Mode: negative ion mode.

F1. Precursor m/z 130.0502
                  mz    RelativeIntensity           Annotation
             88.0395                 1.00           C3H6NO2-
            130.0505                 0.07 C5H8NO3- precursor
             84.9637                 0.01
             70.8818                 0.01
             51.0478                 0.01
             64.9076                 0.01
-> Composition C5H8NO3-; not identified further. (p = 0.99). RT 78 s. Energy setting: 57.
Candidates for C5H9NO3 [M-H]-, with the chance of each: N-acetylalanine, CC(=O)NC(C)C(=O)O 0.21; not listed 0.79

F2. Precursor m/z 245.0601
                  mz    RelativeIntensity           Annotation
            245.0598                 1.00 C9H13N2O4S- precursor
             80.9643                 0.80              HO3S-
            201.0700                 0.33        C8H13N2O2S-
            153.0662                 0.14          C7H9N2O2-
             79.9564                 0.09
            127.0501                 0.08          C5H7N2O2-
            204.1076                 0.07
            198.8427                 0.06
             54.0721                 0.06
-> Formula only (level 4): C9H14N2O4S, [M-H]-. RT 106 s. Energy setting: 57.

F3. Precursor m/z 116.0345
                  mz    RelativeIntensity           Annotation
             98.0239                 1.00           C4H4NO2-
             99.9249                 0.67
             72.0445                 0.66            C3H6NO-
            116.0345                 0.31 C4H6NO3- precursor
             70.0290                 0.07            C3H4NO-
             69.9112                 0.06
-> Composition C4H6NO3-; not identified further. Class: Fatty Acyls. (p = 1.00). RT 59 s. Energy setting: 57.

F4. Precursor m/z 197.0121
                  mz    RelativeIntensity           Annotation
             80.9643                 1.00              HO3S-
            197.0120                 0.31 C5H9O6S- precursor
             79.9561                 0.04
            179.0000                 0.02
            176.0918                 0.02
-> C5H9O6S-; most likely C5H10O6S as [M-H]-. No structure assigned. (p = 0.99). RT 147 s. Energy setting: 57.
Candidates for C5H10O6S [M-H]-, with the chance of each: 2-hydroxy-5-sulfopentanoic acid, O=C(O)C(O)CCCS(=O)(=O)O 0.09; 5-hydroxy-3-sulfopentanoic acid, O=C(O)CC(CCO)S(=O)(=O)O 0.04; 3-hydroxy-4-methoxy-4-oxobutane-1-sulfonic acid, COC(=O)C(O)CCS(=O)(=O)O 0.03; O=C(O)CCCC(O)S(=O)(=O)O (in silico) 0.03; not listed 0.81

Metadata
Mass spectrometer: Thermo Q Exactive HF hybrid Orbitrap
Preparation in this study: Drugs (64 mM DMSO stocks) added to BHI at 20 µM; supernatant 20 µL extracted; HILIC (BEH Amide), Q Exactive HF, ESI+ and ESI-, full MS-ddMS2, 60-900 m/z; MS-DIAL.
Run type: medium control
Material: bacterial growth medium
Medium: Brain Heart Infusion
Treatment: Olanzapine
Dose: 20 µM
Study: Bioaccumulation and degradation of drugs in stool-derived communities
